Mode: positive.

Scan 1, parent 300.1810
mz=99.0444 | abundance=51 | id=C5H7O2+
mz=101.0600 | abundance=25 | id=C5H9O2+
mz=137.0960 | abundance=22 | id=C9H13O+
mz=183.1015 | abundance=51 | id=C10H15O3+
mz=205.1221 | abundance=33 | id=C13H17O2+ (loss of C2H9NO3)
mz=223.1325 | abundance=71 | id=C13H19O3+ (loss of C2H7NO2)
mz=247.1325 | abundance=49 | id=C15H19O3+ (loss of 2 H2O + NH3)
mz=265.1430 | abundance=100 | id=C15H21O4+ (loss of H2O + NH3)
mz=266.1466 | abundance=20
mz=283.1535 | abundance=49 | id=C15H23O5+ (loss of NH3)
Assignment: Ion C15H26NO5+, likely [M+NH4]+ of C15H22O5; structure open. RT = 3.1 min

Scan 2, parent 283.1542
mz=99.0444 | abundance=79 | id=C5H7O2+
mz=101.0600 | abundance=39 | id=C5H9O2+
mz=114.0915 | abundance=62
mz=137.0960 | abundance=32 | id=C9H13O+
mz=165.0908 | abundance=28 | id=C10H13O2+
mz=183.1014 | abundance=60 | id=C10H15O3+
mz=205.1221 | abundance=51 | id=C13H17O2+ (loss of C2H6O3)
mz=223.1325 | abundance=78 | id=C13H19O3+ (loss of C2H4O2)
mz=247.1325 | abundance=59 | id=C15H19O3+ (loss of 2 H2O)
mz=265.1429 | abundance=100 | id=C15H21O4+ (loss of H2O)
Assignment: Ion C15H23O5+, likely [M+H]+ of C15H22O5; structure open. RT = 3.1 min.
Possible structures for C15H22O5 [M+H]+ (probability): artemisinin, CC1CCC2C(C)C(=O)OC3OC4(C)CCC1C32OO4: 34% | CC1CCC2C(C)(C=O)OC3OC4(C)CCC1C32OO4: 13% | CC1CCC2CC(=O)OC3(C)OC4(C)CCC1C23OO4: 10% | CC1COC2OC3(C)CCC4C(C)C(=O)CC1C24OO3: 10% | 2,5,8,11,14-Pentadecanepentone, CC(=O)CCC(=O)CCC(=O)CCC(=O)CCC(C)=O: 3% | other: 30%

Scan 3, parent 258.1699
mz=86.0605 | abundance=46 | id=C4H8NO+
mz=95.0859 | abundance=35 | id=C7H11+
mz=104.0709 | abundance=34 | id=C4H10NO2+
mz=109.1014 | abundance=19 | id=C8H13+
mz=119.0857 | abundance=15 | id=C9H11+
mz=137.0960 | abundance=22 | id=C9H13O+
mz=155.1065 | abundance=100 | id=C9H15O2+
mz=222.1485 | abundance=15 | id=C13H20NO2+ (loss of 2 H2O)
mz=240.1591 | abundance=26 | id=C13H22NO3+ (loss of H2O)
mz=258.1696 | abundance=14 | id=C13H24NO4+ precursor
Assignment: Ion C13H24NO4+, likely [M+H]+ of C13H23NO4; structure open. RT = 3.1 min

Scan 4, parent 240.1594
mz=84.0449 | abundance=9 | id=C4H6NO+
mz=86.0605 | abundance=14 | id=C4H8NO+
mz=87.0445 | abundance=14 | id=C4H7O2+
mz=154.1225 | abundance=69 | id=C9H16NO+ (loss of C4H6O2)
mz=155.1259 | abundance=7
mz=166.0861 | abundance=12 | id=C9H12NO2+ (loss of C4H10O)
mz=194.1537 | abundance=30 | id=C12H20NO+ (loss of CH2O2)
mz=222.1486 | abundance=100 | id=C13H20NO2+ (loss of H2O)
mz=223.1520 | abundance=17
mz=240.1590 | abundance=58 | id=C13H22NO3+ precursor
Assignment: Ion formula C13H22NO3+; adduct and structure open. RT = 3.2 min

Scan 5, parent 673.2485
mz=137.0596 | abundance=8 | id=C8H9O2+
mz=151.0389 | abundance=52 | id=C8H7O3+
mz=169.0494 | abundance=6 | id=C8H9O4+
mz=181.0493 | abundance=100 | id=C9H9O4+
mz=182.0527 | abundance=11
mz=199.0598 | abundance=5 | id=C9H11O5+
mz=313.0912 | abundance=5 | id=C14H17O8+
Assignment: Ion formula C34H41O14+; adduct and structure open. RT = 3.2 min

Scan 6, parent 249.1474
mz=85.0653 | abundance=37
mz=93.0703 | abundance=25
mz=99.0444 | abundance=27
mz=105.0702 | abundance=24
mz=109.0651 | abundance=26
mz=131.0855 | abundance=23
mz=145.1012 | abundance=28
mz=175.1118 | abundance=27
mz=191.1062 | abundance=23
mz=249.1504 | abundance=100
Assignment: No annotation. RT = 3.2 min

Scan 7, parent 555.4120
mz=114.0915 | abundance=100 | id=C6H12NO+
mz=209.1646 | abundance=9 | id=C12H21N2O+
mz=227.1752 | abundance=10 | id=C12H23N2O2+
mz=228.1591 | abundance=42 | id=C12H22NO3+
mz=245.1857 | abundance=8 | id=C12H25N2O3+
mz=340.2594 | abundance=8 | id=C18H34N3O3+
mz=341.2425 | abundance=28 | id=C18H33N2O4+
mz=358.2694 | abundance=9 | id=C18H36N3O4+
mz=454.3270 | abundance=14 | id=C24H44N3O5+
mz=555.4117 | abundance=35 | id=C29H55N4O6+ precursor
Assignment: Ion C29H55N4O6+, likely [M+H]+ of C29H54N4O6; structure open. RT = 3.2 min.
Possible structures for C29H54N4O6 [M+H]+ (probability): CCCCC(=O)NCCCCCC(=O)NCCCCCC(=O)NCCCCCC(=O)NCCCCCC(=O)O (in silico): 16% | other: 84%

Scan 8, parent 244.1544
mz=85.0289 | abundance=7 | id=C4H5O2+
mz=90.0554 | abundance=11 | id=C3H8NO2+
mz=93.0703 | abundance=9 | id=C7H9+
mz=95.0859 | abundance=34 | id=C7H11+
mz=109.1014 | abundance=17 | id=C8H13+
mz=119.0857 | abundance=15 | id=C9H11+
mz=125.0962 | abundance=5 | id=C8H13O+
mz=137.0960 | abundance=24 | id=C9H13O+
mz=155.1065 | abundance=100 | id=C9H15O2+ (loss of C3H7NO2)
mz=156.1099 | abundance=13
Assignment: Ion formula C12H22NO4+; adduct and structure open. RT = 3.2 min

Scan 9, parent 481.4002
mz=81.0704 | abundance=7 | id=C6H9+
mz=84.0813 | abundance=7 | id=C5H10N+
mz=89.0601 | abundance=20
mz=114.0915 | abundance=18 | id=C6H12NO+
mz=123.1168 | abundance=12 | id=C9H15+
mz=133.0859 | abundance=12
mz=137.0596 | abundance=6 | id=C8H9O2+
mz=140.1432 | abundance=57 | id=C9H18N+
mz=342.2633 | abundance=11 | id=C19H36NO4+
mz=481.3993 | abundance=100 | id=C28H53N2O4+ precursor
Assignment: Ion C28H53N2O4+, likely [M+H]+ of C28H52N2O4; structure open. Likely class: Fatty Acyls. RT = 3.2 min.
Possible structures for C28H52N2O4 [M+H]+ (probability): Bis(2,2,6,6-tetramethyl-4-piperidyl)sebacate, CC1(C)CC(OC(=O)CCCCCCCCC(=O)OC2CC(C)(C)NC(C)(C)C2)CC(C)(C)N1: 16% | CC1(C)CC(OC(=O)C(CCCCCCCC(=O)O)C2CC(C)(C)NC(C)(C)C2)CC(C)(C)N1: 4% | bis(2,2,4,6-tetramethylpiperidin-4-yl) decanedioate, CC1CC(C)(OC(=O)CCCCCCCCC(=O)OC2(C)CC(C)NC(C)(C)C2)CC(C)(C)N1: 3% | bis(2,2,6,6-tetramethylpiperidin-3-yl) decanedioate, CC1(C)CCC(OC(=O)CCCCCCCCC(=O)OC2CCC(C)(C)NC2(C)C)C(C)(C)N1: 3% | other: 74%

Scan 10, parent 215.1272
mz=79.0547 | abundance=6 | id=C6H7+
mz=81.0705 | abundance=7 | id=C6H9+
mz=95.0859 | abundance=19 | id=C7H11+
mz=105.0702 | abundance=21 | id=C8H9+
mz=123.0806 | abundance=96
mz=124.0839 | abundance=10
mz=133.0648 | abundance=7 | id=C9H9O+ (loss of C2H10O3)
mz=151.0753 | abundance=100 | id=C9H11O2+ (loss of C2H8O2)
mz=152.0786 | abundance=12
mz=197.1168 | abundance=7 | id=C11H17O3+ (loss of H2O)
Assignment: Ion formula C11H19O4+; adduct and structure open. RT = 3.2 min

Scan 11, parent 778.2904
mz=81.0340 | abundance=5 | id=C5H5O+
mz=140.1433 | abundance=11
mz=155.0701 | abundance=5 | id=C8H11O3+
mz=167.0702 | abundance=5 | id=C9H11O3+
mz=181.0494 | abundance=100 | id=C9H9O4+
mz=182.0528 | abundance=10
mz=199.0599 | abundance=8 | id=C9H11O5+
mz=325.0912 | abundance=7 | id=C15H17O8+
mz=343.1019 | abundance=6 | id=C15H19O9+
mz=481.3994 | abundance=43
Assignment: Ion C37H48NO17+, likely [M+NH4]+ of C37H44O17; structure open. Likely class: Lignan glycosides. RT = 3.3 min.
Possible structures for C37H44O17 [M+NH4]+ (probability): COc1cc(C(=O)OCC2OC(Oc3c(OC)cc(C4OCC5C(c6cc(OC)c(O)c(OC)c6)OCC45)cc3OC)C(O)C(O)C2O)cc(OC)c1O (in silico): 12% | other: 88%

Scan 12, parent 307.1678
mz=107.0494 | abundance=100 | id=C7H7O+
mz=131.0492 | abundance=78 | id=C9H7O+
mz=132.0524 | abundance=8
mz=133.0647 | abundance=26 | id=C9H9O+
mz=147.0803 | abundance=16 | id=C10H11O+
mz=159.0803 | abundance=22 | id=C11H11O+
mz=173.0960 | abundance=36 | id=C12H13O+
mz=187.1116 | abundance=30 | id=C13H15O+
mz=213.1272 | abundance=17 | id=C15H17O+ (loss of C6H6O)
mz=307.1685 | abundance=23 | id=C21H23O2+ precursor
Assignment: Ion formula C21H23O2+; adduct and structure open. RT = 3.3 min

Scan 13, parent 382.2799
mz=95.0495 | abundance=8 | id=C6H7O+
mz=97.0652 | abundance=21 | id=C6H9O+
mz=99.0444 | abundance=14 | id=C5H7O2+
mz=107.0858 | abundance=8 | id=C8H11+
mz=114.0916 | abundance=41
mz=115.0756 | abundance=100 | id=C6H11O2+
mz=116.0789 | abundance=8
mz=117.0912 | abundance=26 | id=C6H13O2+
mz=175.1351 | abundance=9
mz=337.1077 | abundance=9
Assignment: Ion formula C18H40NO7+; adduct and structure open. RT = 3.4 min

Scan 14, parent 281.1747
mz=99.0444 | abundance=29 | id=C5H7O2+
mz=107.0494 | abundance=100 | id=C7H7O+
mz=127.1118 | abundance=93 | id=C8H15O+
mz=155.1064 | abundance=51 | id=C9H15O2+
mz=159.0803 | abundance=22
mz=177.0909 | abundance=48 | id=C11H13O2+
mz=195.1012 | abundance=24 | id=C11H15O3+ (loss of C5H10O)
mz=245.1533 | abundance=35 | id=C16H21O2+ (loss of 2 H2O)
mz=263.1681 | abundance=28
mz=281.1755 | abundance=21 | id=C16H25O4+ precursor
Assignment: Ion C16H25O4+, likely [M+H]+ of C16H24O4; structure open. RT = 3.4 min

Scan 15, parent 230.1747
mz=83.0860 | abundance=12 | id=C6H11+
mz=114.0915 | abundance=32 | id=C6H12NO+
mz=121.1013 | abundance=12 | id=C9H13+
mz=137.0960 | abundance=12 | id=C9H13O+ (loss of C3H11NO2)
mz=149.1323 | abundance=22 | id=C11H17+ (loss of CH7NO3)
mz=166.1588 | abundance=24 | id=C11H20N+ (loss of CH2O2 + H2O)
mz=177.1272 | abundance=12 | id=C12H17O+ (loss of 2 H2O + NH3)
mz=195.1377 | abundance=29 | id=C12H19O2+ (loss of H2O + NH3)
mz=212.1642 | abundance=100 | id=C12H22NO2+ (loss of H2O)
mz=213.1705 | abundance=18
Assignment: Ion C12H24NO3+, likely [M+H]+ of C12H23NO3; structure open. Likely class: Fatty Acyls. RT = 3.4 min.
Possible structures for C12H23NO3 [M+H]+ (probability): 12-amino-12-oxododecanoic acid, NC(=O)CCCCCCCCCCC(=O)O (in silico): 21% | other: 79%

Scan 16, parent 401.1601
mz=95.0859 | abundance=27 | id=C7H11+
mz=99.0444 | abundance=42 | id=C5H7O2+
mz=114.0915 | abundance=35
mz=167.0701 | abundance=100 | id=C9H11O3+
mz=205.0858 | abundance=25 | id=C12H13O3+
mz=217.0857 | abundance=33 | id=C13H13O3+
mz=315.0857 | abundance=60 | id=C17H15O6+ (loss of C5H10O)
mz=330.1094 | abundance=93 | id=C18H18O6+•
mz=331.1145 | abundance=35
mz=383.1486 | abundance=57 | id=C22H23O6+ (loss of H2O)
Assignment: [M+H-H2O]+ of C22H26O8: syringaresinol, COc1cc(C2OCC3C(c4cc(OC)c(O)c(OC)c4)OCC23)cc(OC)c1O. RT = 3.5 min.
Possible structures for C22H26O8 [M+H-H2O]+ (probability): syringaresinol, COc1cc(C2OCC3C(c4cc(OC)c(O)c(OC)c4)OCC23)cc(OC)c1O: 92% | other: 8%

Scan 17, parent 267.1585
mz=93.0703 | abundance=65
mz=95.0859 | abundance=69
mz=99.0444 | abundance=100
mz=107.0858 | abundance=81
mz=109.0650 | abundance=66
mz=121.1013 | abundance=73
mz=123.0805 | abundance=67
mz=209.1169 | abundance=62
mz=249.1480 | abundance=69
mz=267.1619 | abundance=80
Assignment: Unknown. RT = 3.5 min

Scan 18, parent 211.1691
mz=95.0859 | abundance=22 | id=C7H11+
mz=99.0444 | abundance=97 | id=C5H7O2+
mz=105.0337 | abundance=20
mz=107.0857 | abundance=23 | id=C8H11+
mz=119.0856 | abundance=26
mz=133.1011 | abundance=47 | id=C10H13+ (loss of C3H10O2)
mz=135.1167 | abundance=100 | id=C10H15+ (loss of C3H8O2)
mz=141.0908 | abundance=26 | id=C8H13O2+ (loss of C5H10)
mz=149.0596 | abundance=32
mz=175.1479 | abundance=64 | id=C13H19+ (loss of 2 H2O)
Assignment: Ion formula C13H23O2+; adduct and structure open. RT = 3.5 min

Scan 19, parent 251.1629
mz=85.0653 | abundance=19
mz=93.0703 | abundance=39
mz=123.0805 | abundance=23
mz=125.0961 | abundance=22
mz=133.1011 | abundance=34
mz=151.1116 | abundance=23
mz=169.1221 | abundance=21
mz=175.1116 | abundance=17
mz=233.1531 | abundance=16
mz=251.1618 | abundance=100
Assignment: No confident match or formula. RT = 3.6 min

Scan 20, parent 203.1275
mz=83.0860 | abundance=33 | id=C6H11+
mz=93.0703 | abundance=10 | id=C7H9+
mz=97.1015 | abundance=76 | id=C7H13+
mz=107.0858 | abundance=28 | id=C8H11+ (loss of C2H8O4)
mz=111.0806 | abundance=15 | id=C7H11O+ (loss of C3H8O3)
mz=125.0961 | abundance=100 | id=C8H13O+ (loss of C2H6O3)
mz=126.0995 | abundance=10
mz=135.0803 | abundance=20
mz=153.0910 | abundance=16 | id=C9H13O2+ (loss of CH6O2)
mz=203.1272 | abundance=41 | id=C10H19O4+ precursor
Assignment: Ion formula C10H19O4+; adduct and structure open. RT = 3.6 min

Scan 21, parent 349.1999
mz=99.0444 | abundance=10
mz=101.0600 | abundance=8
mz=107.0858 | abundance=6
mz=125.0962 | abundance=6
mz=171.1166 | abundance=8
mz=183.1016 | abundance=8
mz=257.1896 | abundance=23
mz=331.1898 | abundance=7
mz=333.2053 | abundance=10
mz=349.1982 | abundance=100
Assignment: Unassigned. RT = 3.7 min

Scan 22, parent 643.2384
mz=89.0601 | abundance=29 | id=C4H9O2+
mz=133.0858 | abundance=19 | id=C6H13O3+
mz=167.0701 | abundance=100 | id=C9H11O3+
mz=173.0595 | abundance=18 | id=C11H9O2+
mz=181.0493 | abundance=82 | id=C9H9O4+
mz=191.0701 | abundance=73 | id=C11H11O3+
mz=233.0807 | abundance=15 | id=C13H13O4+
mz=387.1436 | abundance=16 | id=C21H23O7+
mz=417.1539 | abundance=51 | id=C22H25O8+
mz=418.1575 | abundance=16
Assignment: Ion C33H39O13+, likely [M+H]+ of C33H38O13; structure open. Likely class: Furanoid lignans. RT = 3.7 min

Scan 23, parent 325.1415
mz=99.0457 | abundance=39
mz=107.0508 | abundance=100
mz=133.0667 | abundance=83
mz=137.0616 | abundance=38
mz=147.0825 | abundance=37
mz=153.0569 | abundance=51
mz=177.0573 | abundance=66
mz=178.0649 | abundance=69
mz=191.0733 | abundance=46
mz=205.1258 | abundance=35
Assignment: Not annotated. RT = 3.7 min

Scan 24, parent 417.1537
mz=125.0961 | abundance=22 | id=C8H13O+
mz=129.0546 | abundance=27 | id=C6H9O3+
mz=167.0701 | abundance=100 | id=C9H11O3+
mz=181.0493 | abundance=51 | id=C9H9O4+
mz=191.0701 | abundance=24 | id=C11H11O3+
mz=201.1118 | abundance=36 | id=C10H17O4+
mz=227.1273 | abundance=26 | id=C12H19O4+
mz=231.1221 | abundance=21 | id=C11H19O5+
mz=245.1380 | abundance=25
mz=286.1293 | abundance=31
Assignment: Ion formula C22H25O8+; adduct and structure open. RT = 3.8 min

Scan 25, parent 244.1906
mz=81.0704 | abundance=8 | id=C6H9+
mz=83.0860 | abundance=8 | id=C6H11+
mz=95.0859 | abundance=7 | id=C7H11+
mz=97.1015 | abundance=7 | id=C7H13+
mz=107.0857 | abundance=6 | id=C8H11+
mz=163.1479 | abundance=14 | id=C12H19+ (loss of CH7NO3)
mz=180.1744 | abundance=25 | id=C12H22N+ (loss of CH2O2 + H2O)
mz=181.1584 | abundance=6 | id=C12H21O+ (loss of CH5NO2)
mz=226.1798 | abundance=100 | id=C13H24NO2+ (loss of H2O)
mz=227.1831 | abundance=18
Assignment: Ion C13H26NO3+, likely [M+H]+ of C13H25NO3; structure open. Likely class: Fatty Acyls. RT = 3.8 min.
Possible structures for C13H25NO3 [M+H]+ (probability): 13-amino-13-oxotridecanoic acid, NC(=O)CCCCCCCCCCCC(=O)O (in silico): 21% | other: 79%

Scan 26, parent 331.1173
mz=81.0704 | abundance=8 | id=C6H9+
mz=95.0859 | abundance=9 | id=C7H11+
mz=137.0596 | abundance=45 | id=C8H9O2+
mz=149.0597 | abundance=12 | id=C9H9O2+
mz=167.0702 | abundance=40 | id=C9H11O3+
mz=183.0804 | abundance=10 | id=C13H11O+
mz=211.0751 | abundance=13 | id=C14H11O2+
mz=271.0962 | abundance=8 | id=C16H15O4+ (loss of C2H4O2)
mz=288.0988 | abundance=16 | id=C16H16O5+•
mz=331.1171 | abundance=100 | id=C18H19O6+ precursor
Assignment: Ion C18H19O6+, likely [M+H]+ of C18H18O6; structure open. RT = 3.8 min

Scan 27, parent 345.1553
mz=83.0496 | abundance=10 | id=C5H7O+
mz=101.0601 | abundance=7 | id=C5H9O2+
mz=111.0443 | abundance=22 | id=C6H7O2+
mz=129.0547 | abundance=7 | id=C6H9O3+
mz=155.0701 | abundance=100 | id=C8H11O3+
mz=156.0734 | abundance=10
mz=173.0807 | abundance=74 | id=C8H13O4+
mz=174.0841 | abundance=8
mz=217.1068 | abundance=37 | id=C10H17O5+
mz=345.1544 | abundance=67 | id=C16H25O8+ precursor
Assignment: Ion formula C16H25O8+; adduct and structure open. RT = 3.8 min

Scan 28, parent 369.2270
mz=81.0704 | abundance=45 | id=C6H9+
mz=83.0860 | abundance=25 | id=C6H11+
mz=95.0859 | abundance=41 | id=C7H11+
mz=97.1016 | abundance=60 | id=C7H13+
mz=107.0858 | abundance=38 | id=C8H11+
mz=125.0962 | abundance=98 | id=C8H13O+
mz=153.0909 | abundance=39 | id=C9H13O2+
mz=167.1088 | abundance=36
mz=189.1118 | abundance=84 | id=C9H17O4+
mz=369.2274 | abundance=100 | id=C20H33O6+ precursor
Assignment: Ion formula C20H33O6+; adduct and structure open. RT = 3.8 min

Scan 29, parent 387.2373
mz=79.0547 | abundance=26 | id=C6H7+
mz=81.0704 | abundance=21 | id=C6H9+
mz=83.0860 | abundance=26 | id=C6H11+
mz=97.1016 | abundance=72 | id=C7H13+
mz=107.0857 | abundance=39 | id=C8H11+
mz=125.0962 | abundance=100 | id=C8H13O+
mz=137.0595 | abundance=30 | id=C8H9O2+
mz=167.0699 | abundance=21 | id=C9H11O3+
mz=189.1119 | abundance=61 | id=C9H17O4+
mz=387.2365 | abundance=47 | id=C20H35O7+ precursor
Assignment: Ion formula C20H35O7+; adduct and structure open. RT = 3.9 min

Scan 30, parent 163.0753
mz=95.0495 | abundance=4 | id=C6H7O+ (loss of C4H4O)
mz=103.0545 | abundance=4 | id=C8H7+ (loss of C2H4O2)
mz=105.0338 | abundance=100 | id=C7H5O+ (loss of C3H6O)
mz=106.0371 | abundance=9
mz=131.0491 | abundance=12 | id=C9H7O+ (loss of CH4O)
mz=163.0751 | abundance=32 | id=C10H11O2+ precursor
Assignment: Ion formula C10H11O2+; adduct and structure open. May be an in-source fragment. RT = 3.9 min

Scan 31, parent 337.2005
mz=81.0704 | abundance=8 | id=C6H9+
mz=99.0808 | abundance=48 | id=C6H11O+
mz=127.0754 | abundance=100 | id=C7H11O2+
mz=128.0786 | abundance=10
mz=159.1166 | abundance=7 | id=C12H15+
mz=231.1377 | abundance=7 | id=C15H19O2+
mz=273.1845 | abundance=10 | id=C18H25O2+ (loss of CH2O2 + H2O)
mz=301.1795 | abundance=10 | id=C19H25O3+ (loss of 2 H2O)
mz=319.1901 | abundance=6 | id=C19H27O4+ (loss of H2O)
mz=337.2002 | abundance=78 | id=C19H29O5+ precursor
Assignment: Ion C19H29O5+, likely [M+H]+ of C19H28O5; structure open. RT = 4.0 min

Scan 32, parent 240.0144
mz=81.0704 | abundance=10
mz=95.0495 | abundance=10 | id=C6H7O+
mz=95.0860 | abundance=10
mz=105.0338 | abundance=58 | id=C7H5O+
mz=163.0751 | abundance=48
mz=164.0786 | abundance=14
mz=167.9934 | abundance=100 | id=C7H6NS2+ (loss of C3H4O2)
mz=222.0040 | abundance=37 | id=C10H8NOS2+ (loss of H2O)
mz=222.1486 | abundance=16
mz=240.0144 | abundance=46 | id=C10H10NO2S2+ precursor
Assignment: Ion C10H10NO2S2+, likely [M+H]+ of C10H9NO2S2; structure open. RT = 4.0 min.
Possible structures for C10H9NO2S2 [M+H]+ (probability): 3-(1,3-benzothiazol-2-ylsulfanyl)propanoic acid, O=C(O)CCSc1nc2ccccc2s1: 48% | 3-(1,3-benzothiazol-2-ylsulfanyl)-2-hydroxypropanal, O=CC(O)CSc1nc2ccccc2s1: 3% | other: 49%

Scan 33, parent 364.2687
mz=83.0860 | abundance=100 | id=C6H11+
mz=101.0600 | abundance=49 | id=C5H9O2+
mz=111.0443 | abundance=73 | id=C6H7O2+
mz=129.0546 | abundance=95 | id=C6H9O3+
mz=141.0908 | abundance=22 | id=C8H13O2+
mz=147.0650 | abundance=87 | id=C6H11O4+
mz=211.1325 | abundance=68
mz=229.1431 | abundance=77
mz=230.1465 | abundance=16
mz=347.2438 | abundance=26 | id=C18H35O6+ (loss of NH3)
Assignment: Ion C18H38NO6+, likely [M+NH4]+ of C18H34O6; structure open. RT = 4.0 min.
Possible structures for C18H34O6 [M+NH4]+ (probability): bis(6-hydroxyhexyl) hexanedioate, O=C(CCCCC(=O)OCCCCCCO)OCCCCCCO: 26% | other: 74%

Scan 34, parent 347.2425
mz=83.0860 | abundance=96 | id=C6H11+
mz=101.0600 | abundance=56 | id=C5H9O2+
mz=101.0963 | abundance=12 | id=C6H13O+
mz=111.0442 | abundance=88 | id=C6H7O2+
mz=129.0546 | abundance=100 | id=C6H9O3+
mz=141.0908 | abundance=20 | id=C8H13O2+
mz=147.0649 | abundance=59 | id=C6H11O4+
mz=211.1325 | abundance=60
mz=212.1358 | abundance=10
mz=229.1430 | abundance=45 | id=C12H21O4+
Assignment: Ion C18H35O6+, likely [M+H]+ of C18H34O6; structure open. Likely class: Fatty Acyls. RT = 4.0 min.
Possible structures for C18H34O6 [M+H]+ (probability): bis(6-hydroxyhexyl) hexanedioate, O=C(CCCCC(=O)OCCCCCCO)OCCCCCCO: 21% | other: 79%

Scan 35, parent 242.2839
mz=100.1123 | abundance=1 | id=C6H14N+
mz=130.1589 | abundance=1 | id=C8H20N+
mz=142.1587 | abundance=10 | id=C9H20N+
mz=143.1622 | abundance=1
mz=184.2056 | abundance=2 | id=C12H26N+ (loss of C4H10)
mz=186.2213 | abundance=6 | id=C12H28N+ (loss of C4H8)
mz=187.2245 | abundance=1
mz=242.2837 | abundance=100 | id=C16H36N+ precursor
Assignment: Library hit: Tetrabutylammonium; C16H36N; [M]+; CCCC[N+](CCCC)(CCCC)CCCC. Class: Organonitrogen compounds. RT = 4.0 min

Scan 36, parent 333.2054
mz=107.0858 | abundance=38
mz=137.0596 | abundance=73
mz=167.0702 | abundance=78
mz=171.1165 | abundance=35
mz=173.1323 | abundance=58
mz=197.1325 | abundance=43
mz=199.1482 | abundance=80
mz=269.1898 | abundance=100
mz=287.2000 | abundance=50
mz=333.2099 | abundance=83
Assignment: Unknown. RT = 4.0 min

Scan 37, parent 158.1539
mz=102.0917 | abundance=34 | id=C5H12NO+ (loss of C4H8)
mz=103.0949 | abundance=2
mz=158.1538 | abundance=100 | id=C9H20NO+ precursor
Assignment: Ion C9H20NO+, likely [M+H]+ of C9H19NO; structure open. RT = 4.1 min.
Possible structures for C9H19NO [M+H]+ (probability): N-(2-methylpropyl)pentanamide, CCCCC(=O)NCC(C)C: 6% | N,N-dibutylformamide, CCCCN(C=O)CCCC: 3% | 3-methyl-N-(2-methylpropyl)butanamide, CC(C)CNC(=O)CC(C)C: 3% | other: 88%

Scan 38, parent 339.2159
mz=95.0860 | abundance=28 | id=C7H11+
mz=107.0858 | abundance=17 | id=C8H11+
mz=121.1013 | abundance=31 | id=C9H13+
mz=145.1011 | abundance=17 | id=C11H13+
mz=229.1948 | abundance=61 | id=C17H25+
mz=257.1897 | abundance=95 | id=C18H25O+ (loss of CH6O4)
mz=258.1931 | abundance=25
mz=275.2003 | abundance=100 | id=C18H27O2+ (loss of CH2O2 + H2O)
mz=276.2035 | abundance=25
mz=303.1947 | abundance=23 | id=C19H27O3+ (loss of 2 H2O)
Assignment: Ion formula C19H31O5+; adduct and structure open. RT = 4.1 min

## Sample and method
Source given for the study: Bike
Mass spectrometer: Q Exactive
Study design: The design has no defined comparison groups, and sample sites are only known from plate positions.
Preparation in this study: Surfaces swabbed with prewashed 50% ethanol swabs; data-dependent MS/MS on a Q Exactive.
Setting: bike and helmet surfaces
Material: swab of bike, helmet or lock surface
Extract: 50% ethanol swab
Dataset: Wide MS Course Human Habitat Group 1
MassIVE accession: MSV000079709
